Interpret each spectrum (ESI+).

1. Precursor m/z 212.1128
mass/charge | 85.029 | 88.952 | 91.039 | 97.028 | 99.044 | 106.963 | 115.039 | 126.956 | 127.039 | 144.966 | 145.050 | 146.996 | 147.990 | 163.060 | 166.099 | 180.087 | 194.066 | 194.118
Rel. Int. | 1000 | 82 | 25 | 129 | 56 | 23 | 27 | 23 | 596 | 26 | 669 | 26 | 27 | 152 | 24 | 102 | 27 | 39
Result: Likely formula C7H14O6 ([M+NH4]+, ion C7H18NO6+). Class: Organooxygen compounds. Observed at 53 s.
Ranked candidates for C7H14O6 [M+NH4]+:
  Methyl beta-galactoside, COC1OC(CO)C(O)C(O)C1O, p=0.50
  1-(5-hydroxy-4-methoxy-1,3-dioxan-2-yl)ethane-1,2-diol, COC1OC(C(O)CO)OCC1O, p=0.11
  other, p=0.39
Annotated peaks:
  85.029: C4H5O2+ (C3H13NO4 lost)
  97.028: C5H5O2+ (C2H13NO4 lost)
  99.044: C5H7O2+ (C2H11NO4 lost)
  127.039: C6H7O3+ (CH11NO3 lost)
  145.050: C6H9O4+ (CH9NO2 lost)
  163.060: C6H11O5+ (CH7NO lost)
  180.087: C6H14NO5+ (CH4O lost)

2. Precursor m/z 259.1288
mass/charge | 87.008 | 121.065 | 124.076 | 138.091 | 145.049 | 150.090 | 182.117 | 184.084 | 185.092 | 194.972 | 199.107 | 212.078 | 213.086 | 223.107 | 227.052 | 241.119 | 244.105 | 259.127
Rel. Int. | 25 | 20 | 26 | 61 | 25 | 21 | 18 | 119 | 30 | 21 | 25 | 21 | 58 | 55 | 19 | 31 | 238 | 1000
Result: Unknown. Observed at 54 s.

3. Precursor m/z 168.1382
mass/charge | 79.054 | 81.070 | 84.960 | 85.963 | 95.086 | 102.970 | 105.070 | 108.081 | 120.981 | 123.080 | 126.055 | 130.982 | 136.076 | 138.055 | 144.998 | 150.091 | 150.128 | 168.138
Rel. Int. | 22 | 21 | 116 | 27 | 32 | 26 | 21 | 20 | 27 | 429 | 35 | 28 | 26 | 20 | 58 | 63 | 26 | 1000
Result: The ion is C10H18NO+. Observed at 57 s.
Annotated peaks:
  79.054: C6H7+ (C4H11NO lost)
  81.070: C6H9+ (C4H9NO lost)
  95.086: C7H11+ (C3H7NO lost)
  105.070: C8H9+ (C2H9NO lost)
  108.081: C7H10N+ (C3H8O lost)
  123.080: C8H11O+ (C2H7N lost)
  150.128: C10H16N+ (H2O lost)
  168.138: C10H18NO+ (precursor)

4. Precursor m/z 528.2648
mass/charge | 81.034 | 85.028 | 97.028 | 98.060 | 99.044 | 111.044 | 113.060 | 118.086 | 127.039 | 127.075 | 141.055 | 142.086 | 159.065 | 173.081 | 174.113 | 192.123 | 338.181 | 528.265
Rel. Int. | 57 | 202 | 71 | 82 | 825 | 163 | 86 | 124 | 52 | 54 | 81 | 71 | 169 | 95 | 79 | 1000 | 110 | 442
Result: Likely formula C22H41NO13 ([M+H]+, ion C22H42NO13+). Class: Organooxygen compounds. Observed at 58 s.
Annotated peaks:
  81.034: C5H5O+
  85.028: C4H5O2+
  97.028: C5H5O2+
  98.060: C5H8NO+
  99.044: C5H7O2+
  111.044: C6H7O2+
  113.060: C6H9O2+
  118.086: C5H12NO2+
  127.039: C6H7O3+
  127.075: C7H11O2+
  141.055: C7H9O3+
  142.086: C7H12NO2+
  159.065: C7H11O4+
  173.081: C8H13O4+
  174.113: C8H16NO3+
  192.123: C8H18NO4+
  338.181: C14H28NO8+ (C8H14O5 lost)
  528.265: C22H42NO13+ (precursor)

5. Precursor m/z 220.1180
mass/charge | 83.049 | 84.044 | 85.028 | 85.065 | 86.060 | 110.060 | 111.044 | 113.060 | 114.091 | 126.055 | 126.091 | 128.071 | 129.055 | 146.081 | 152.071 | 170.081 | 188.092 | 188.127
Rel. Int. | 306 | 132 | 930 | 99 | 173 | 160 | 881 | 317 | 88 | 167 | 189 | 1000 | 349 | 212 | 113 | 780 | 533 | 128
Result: Likely formula C9H17NO5 ([M+H]+, ion C9H18NO5+). Class: Organooxygen compounds. Observed at 60 s.
Annotated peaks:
  83.049: C5H7O+ (C4H11NO4 lost)
  84.044: C4H6NO+ (C5H12O4 lost)
  85.028: C4H5O2+ (C5H13NO3 lost)
  85.065: C5H9O+ (C4H9NO4 lost)
  86.060: C4H8NO+ (C5H10O4 lost)
  110.060: C6H8NO+ (C3H10O4 lost)
  111.044: C6H7O2+ (C3H11NO3 lost)
  113.060: C6H9O2+ (C3H9NO3 lost)
  114.091: C6H12NO+ (C3H6O4 lost)
  126.055: C6H8NO2+ (C3H10O3 lost)
  126.091: C7H12NO+ (C2H6O4 lost)
  128.071: C6H10NO2+ (C3H8O3 lost)
  129.055: C6H9O3+ (C3H9NO2 lost)
  146.081: C6H12NO3+ (C3H6O2 lost)
  152.071: C8H10NO2+ (CH8O3 lost)
  170.081: C8H12NO3+ (CH6O2 lost)
  188.092: C8H14NO4+ (CH4O lost)

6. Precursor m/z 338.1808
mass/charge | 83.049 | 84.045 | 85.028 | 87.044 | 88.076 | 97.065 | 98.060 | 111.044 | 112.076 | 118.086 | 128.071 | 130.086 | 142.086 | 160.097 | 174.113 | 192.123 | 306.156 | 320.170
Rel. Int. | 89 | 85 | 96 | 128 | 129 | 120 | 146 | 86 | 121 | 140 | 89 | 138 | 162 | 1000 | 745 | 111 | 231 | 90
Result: The ion is C14H28NO8+. Class: Organooxygen compounds. Observed at 60 s.
Annotated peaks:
  83.049: C5H7O+
  84.045: C4H6NO+
  85.028: C4H5O2+
  87.044: C4H7O2+
  88.076: C4H10NO+
  97.065: C6H9O+
  98.060: C5H8NO+
  111.044: C6H7O2+
  112.076: C6H10NO+
  118.086: C5H12NO2+
  128.071: C6H10NO2+
  130.086: C6H12NO2+
  142.086: C7H12NO2+ (C7H16O6 lost)
  160.097: C7H14NO3+ (C7H14O5 lost)
  174.113: C8H16NO3+ (C6H12O5 lost)
  192.123: C8H18NO4+ (C6H10O4 lost)
  320.170: C14H26NO7+ (H2O lost)

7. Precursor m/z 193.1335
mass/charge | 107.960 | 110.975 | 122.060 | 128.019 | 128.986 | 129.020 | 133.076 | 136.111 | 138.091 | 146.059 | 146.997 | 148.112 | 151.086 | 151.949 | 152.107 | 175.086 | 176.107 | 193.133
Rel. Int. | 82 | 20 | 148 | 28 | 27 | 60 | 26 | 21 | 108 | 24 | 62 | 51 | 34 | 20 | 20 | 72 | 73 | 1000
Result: The ion is C11H17N2O+. Observed at 62 s.
Annotated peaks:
  122.060: C7H8NO+ (C4H9N lost)
  133.076: C8H9N2+ (C3H8O lost)
  136.111: C9H14N+ (C2H3NO lost)
  138.091: C8H12NO+ (C3H5N lost)
  148.112: C10H14N+ (CH3NO lost)
  151.086: C8H11N2O+ (C3H6 lost)
  152.107: C9H14NO+ (C2H3N lost)
  176.107: C11H14NO+ (NH3 lost)
  193.133: C11H17N2O+ (precursor)

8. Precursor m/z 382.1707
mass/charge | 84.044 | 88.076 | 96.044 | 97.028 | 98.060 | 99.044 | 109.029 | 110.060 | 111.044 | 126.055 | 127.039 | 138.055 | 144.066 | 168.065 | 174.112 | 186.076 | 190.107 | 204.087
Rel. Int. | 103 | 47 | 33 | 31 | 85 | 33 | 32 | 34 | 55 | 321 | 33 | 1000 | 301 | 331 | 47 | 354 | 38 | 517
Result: Likely formula C15H27NO10 ([M+H]+, ion C15H28NO10+). Observed at 63 s.
Annotated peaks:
  84.044: C4H6NO+
  88.076: C4H10NO+
  98.060: C5H8NO+
  111.044: C6H7O2+
  126.055: C6H8NO2+
  138.055: C7H8NO2+
  144.066: C6H10NO3+
  168.065: C8H10NO3+
  174.112: C8H16NO3+
  186.076: C8H12NO4+ (C7H16O6 lost)
  204.087: C8H14NO5+ (C7H14O5 lost)

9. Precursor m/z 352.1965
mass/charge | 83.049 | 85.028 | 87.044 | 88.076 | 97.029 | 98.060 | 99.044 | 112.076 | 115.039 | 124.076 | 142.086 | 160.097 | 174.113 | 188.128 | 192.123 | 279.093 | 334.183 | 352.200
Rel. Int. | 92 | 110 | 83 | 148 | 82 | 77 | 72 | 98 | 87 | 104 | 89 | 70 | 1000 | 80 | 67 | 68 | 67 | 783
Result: Unknown. Observed at 63 s.

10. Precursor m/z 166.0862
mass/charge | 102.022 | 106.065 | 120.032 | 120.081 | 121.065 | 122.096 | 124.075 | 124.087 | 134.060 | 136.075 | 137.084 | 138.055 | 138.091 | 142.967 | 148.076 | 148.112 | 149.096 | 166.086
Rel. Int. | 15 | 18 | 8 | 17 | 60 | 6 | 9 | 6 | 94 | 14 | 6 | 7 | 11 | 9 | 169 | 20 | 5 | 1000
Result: Likely formula C9H11NO2 ([M+H]+, ion C9H12NO2+). Observed at 64 s.
Annotated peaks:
  106.065: C7H8N+ (C2H4O2 lost)
  120.081: C8H10N+ (CH2O2 lost)
  121.065: C8H9O+ (CH3NO lost)
  124.075: C7H10NO+ (C2H2O lost)
  134.060: C8H8NO+ (CH4O lost)
  136.075: C8H10NO+ (CH2O lost)
  138.055: C7H8NO2+ (C2H4 lost)
  138.091: C8H12NO+ (CO lost)
  148.076: C9H10NO+ (H2O lost)
  166.086: C9H12NO2+ (precursor)

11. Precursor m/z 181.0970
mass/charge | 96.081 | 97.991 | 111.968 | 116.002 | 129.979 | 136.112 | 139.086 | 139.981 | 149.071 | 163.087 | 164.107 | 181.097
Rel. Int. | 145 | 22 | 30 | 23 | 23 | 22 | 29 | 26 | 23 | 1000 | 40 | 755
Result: The ion is C9H13N2O2+. Observed at 68 s.
Annotated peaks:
  96.081: C6H10N+ (C3H3NO2 lost)
  163.087: C9H11N2O+ (H2O lost)
  181.097: C9H13N2O2+ (precursor)

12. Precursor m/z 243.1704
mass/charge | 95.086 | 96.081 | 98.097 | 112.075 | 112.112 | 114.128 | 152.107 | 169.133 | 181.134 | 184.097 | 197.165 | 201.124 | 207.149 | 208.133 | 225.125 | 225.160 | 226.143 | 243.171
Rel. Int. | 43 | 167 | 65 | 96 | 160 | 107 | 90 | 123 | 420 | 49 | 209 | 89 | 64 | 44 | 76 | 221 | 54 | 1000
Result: The ion is C12H23N2O3+. Observed at 73 s.
Annotated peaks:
  95.086: C7H11+ (C5H12N2O3 lost)
  96.081: C6H10N+ (C6H13NO3 lost)
  98.097: C6H12N+ (C6H11NO3 lost)
  112.075: C6H10NO+ (C6H13NO2 lost)
  112.112: C7H14N+ (C5H9NO3 lost)
  114.128: C7H16N+ (C5H7NO3 lost)
  152.107: C9H14NO+ (C3H9NO2 lost)
  169.133: C9H17N2O+ (C3H6O2 lost)
  181.134: C10H17N2O+ (C2H6O2 lost)
  184.097: C9H14NO3+ (C3H9N lost)
  197.165: C11H21N2O+ (CH2O2 lost)
  201.124: C9H17N2O3+ (C3H6 lost)
  207.149: C12H19N2O+ (2 H2O lost)
  208.133: C12H18NO2+ (H2O + NH3 lost)
  225.160: C12H21N2O2+ (H2O lost)
  226.143: C12H20NO3+ (NH3 lost)
  243.171: C12H23N2O3+ (precursor)

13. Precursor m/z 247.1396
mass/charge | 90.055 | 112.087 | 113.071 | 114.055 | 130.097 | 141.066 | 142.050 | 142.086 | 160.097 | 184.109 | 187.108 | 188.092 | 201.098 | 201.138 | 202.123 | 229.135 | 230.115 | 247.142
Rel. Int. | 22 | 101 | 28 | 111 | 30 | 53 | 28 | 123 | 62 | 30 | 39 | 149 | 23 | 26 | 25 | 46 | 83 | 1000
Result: No annotation. Observed at 88 s.

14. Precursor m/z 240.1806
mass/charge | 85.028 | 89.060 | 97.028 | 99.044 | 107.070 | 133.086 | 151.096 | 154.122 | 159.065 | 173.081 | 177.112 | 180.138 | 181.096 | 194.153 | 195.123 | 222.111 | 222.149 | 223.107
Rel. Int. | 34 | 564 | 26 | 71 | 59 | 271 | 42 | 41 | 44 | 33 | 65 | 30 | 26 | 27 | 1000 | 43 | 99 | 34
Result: Likely formula C10H22O5 ([M+NH4]+, ion C10H26NO5+). Class: Organooxygen compounds. Observed at 96 s.
Ranked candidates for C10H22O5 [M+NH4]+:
  3,6,9,12-Tetraoxatetradecan-1-ol, CCOCCOCCOCCOCCO, p=0.43
  other, p=0.57
Annotated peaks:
  89.060: C4H9O2+ (C6H17NO3 lost)
  99.044: C5H7O2+ (C5H19NO3 lost)
  107.070: C4H11O3+ (C6H15NO2 lost)
  151.096: C6H15O4+ (C4H11NO lost)
  154.122: C9H16NO+ (CH10O4 lost)
  177.112: C8H17O4+ (C2H9NO lost)
  195.123: C8H19O5+ (C2H7N lost)

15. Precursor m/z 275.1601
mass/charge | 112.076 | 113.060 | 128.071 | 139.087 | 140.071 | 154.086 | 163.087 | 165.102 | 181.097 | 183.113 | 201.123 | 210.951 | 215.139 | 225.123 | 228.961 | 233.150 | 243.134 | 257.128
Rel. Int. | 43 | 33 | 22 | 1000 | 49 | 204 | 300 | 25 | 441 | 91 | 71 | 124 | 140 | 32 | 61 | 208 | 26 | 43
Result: The ion is C12H23N2O5+. Observed at 113 s.
Annotated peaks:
  112.076: C6H10NO+ (C6H13NO4 lost)
  139.087: C7H11N2O+ (C5H12O4 lost)
  140.071: C7H10NO2+ (C5H13NO3 lost)
  154.086: C8H12NO2+ (C4H11NO3 lost)
  163.087: C9H11N2O+ (C3H12O4 lost)
  181.097: C9H13N2O2+ (C3H10O3 lost)
  183.113: C9H15N2O2+ (C3H8O3 lost)
  201.123: C9H17N2O3+ (C3H6O2 lost)
  215.139: C10H19N2O3+ (C2H4O2 lost)
  233.150: C10H21N2O4+ (C2H2O lost)

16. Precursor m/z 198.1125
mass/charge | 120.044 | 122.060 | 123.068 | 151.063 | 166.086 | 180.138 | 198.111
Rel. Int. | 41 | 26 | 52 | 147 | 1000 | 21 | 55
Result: Likely formula C10H15NO3 ([M+H]+, ion C10H16NO3+). Observed at 120 s.
Annotated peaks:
  120.044: C7H6NO+ (C3H10O2 lost)
  151.063: C8H9NO2+•
  166.086: C9H12NO2+ (CH4O lost)
  198.111: C10H16NO3+ (precursor)

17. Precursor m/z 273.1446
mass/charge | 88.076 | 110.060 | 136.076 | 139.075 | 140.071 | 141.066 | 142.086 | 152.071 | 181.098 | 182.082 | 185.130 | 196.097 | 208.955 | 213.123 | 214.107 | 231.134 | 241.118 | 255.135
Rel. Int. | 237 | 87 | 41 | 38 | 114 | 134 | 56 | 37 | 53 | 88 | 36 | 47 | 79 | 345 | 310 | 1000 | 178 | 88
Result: The ion is C12H21N2O5+. Observed at 122 s.
Annotated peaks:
  88.076: C4H10NO+ (C8H11NO4 lost)
  110.060: C6H8NO+ (C6H13NO4 lost)
  136.076: C8H10NO+ (C4H11NO4 lost)
  140.071: C7H10NO2+ (C5H11NO3 lost)
  141.066: C6H9N2O2+ (C6H12O3 lost)
  142.086: C7H12NO2+ (C5H9NO3 lost)
  181.098: C9H13N2O2+ (C3H8O3 lost)
  182.082: C9H12NO3+ (C3H9NO2 lost)
  196.097: C10H14NO3+ (C2H7NO2 lost)
  213.123: C10H17N2O3+ (C2H4O2 lost)
  214.107: C10H16NO4+ (C2H5NO lost)
  231.134: C10H19N2O4+ (C2H2O lost)
  241.118: C11H17N2O4+ (CH4O lost)
  255.135: C12H19N2O4+ (H2O lost)

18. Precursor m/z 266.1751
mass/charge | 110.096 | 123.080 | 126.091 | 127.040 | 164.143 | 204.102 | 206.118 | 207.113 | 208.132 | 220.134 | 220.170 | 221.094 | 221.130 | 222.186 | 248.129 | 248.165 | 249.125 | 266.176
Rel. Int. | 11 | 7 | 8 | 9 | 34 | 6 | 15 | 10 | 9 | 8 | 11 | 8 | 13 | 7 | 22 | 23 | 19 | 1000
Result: The ion is C15H24NO3+. Observed at 129 s.
Annotated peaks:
  110.096: C7H12N+ (C8H12O3 lost)
  123.080: C8H11O+ (C7H13NO2 lost)
  126.091: C7H12NO+ (C8H12O2 lost)
  127.040: C6H7O3+ (C9H17N lost)
  164.143: C11H18N+ (C4H6O3 lost)
  204.102: C12H14NO2+ (C3H10O lost)
  206.118: C12H16NO2+ (C3H8O lost)
  208.132: C12H18NO2+ (C3H6O lost)
  220.134: C13H18NO2+ (C2H6O lost)
  220.170: C14H22NO+ (CH2O2 lost)
  222.186: C14H24NO+ (CO2 lost)
  248.165: C15H22NO2+ (H2O lost)
  266.176: C15H24NO3+ (precursor)

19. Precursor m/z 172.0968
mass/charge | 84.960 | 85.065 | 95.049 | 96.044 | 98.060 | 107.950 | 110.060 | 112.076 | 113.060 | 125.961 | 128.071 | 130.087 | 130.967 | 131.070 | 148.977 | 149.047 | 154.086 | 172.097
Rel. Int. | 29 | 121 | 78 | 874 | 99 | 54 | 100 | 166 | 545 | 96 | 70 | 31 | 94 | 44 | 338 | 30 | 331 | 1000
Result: The ion is C8H14NO3+. Observed at 131 s.
Annotated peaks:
  85.065: C5H9O+ (C3H5NO2 lost)
  95.049: C6H7O+ (C2H7NO2 lost)
  96.044: C5H6NO+ (C3H8O2 lost)
  98.060: C5H8NO+ (C3H6O2 lost)
  110.060: C6H8NO+ (C2H6O2 lost)
  112.076: C6H10NO+ (C2H4O2 lost)
  113.060: C6H9O2+ (C2H5NO lost)
  128.071: C6H10NO2+ (C2H4O lost)
  131.070: C6H11O3+ (C2H3N lost)
  154.086: C8H12NO2+ (H2O lost)
  172.097: C8H14NO3+ (precursor)

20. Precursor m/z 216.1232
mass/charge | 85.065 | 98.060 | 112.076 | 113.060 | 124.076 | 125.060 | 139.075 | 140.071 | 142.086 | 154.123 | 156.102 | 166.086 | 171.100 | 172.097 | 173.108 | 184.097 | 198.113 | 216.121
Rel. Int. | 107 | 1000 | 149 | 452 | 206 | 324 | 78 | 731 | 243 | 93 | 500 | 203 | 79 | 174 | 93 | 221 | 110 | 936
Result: No annotation. Observed at 134 s.

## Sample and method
Source given for the study: environmental samples
Instrument: Q Exactive
Extract: solid phase extraction (PPL), methanol
Method: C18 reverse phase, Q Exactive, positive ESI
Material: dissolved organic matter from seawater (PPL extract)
Title: Lab ETNP 2017 and 2018
Repository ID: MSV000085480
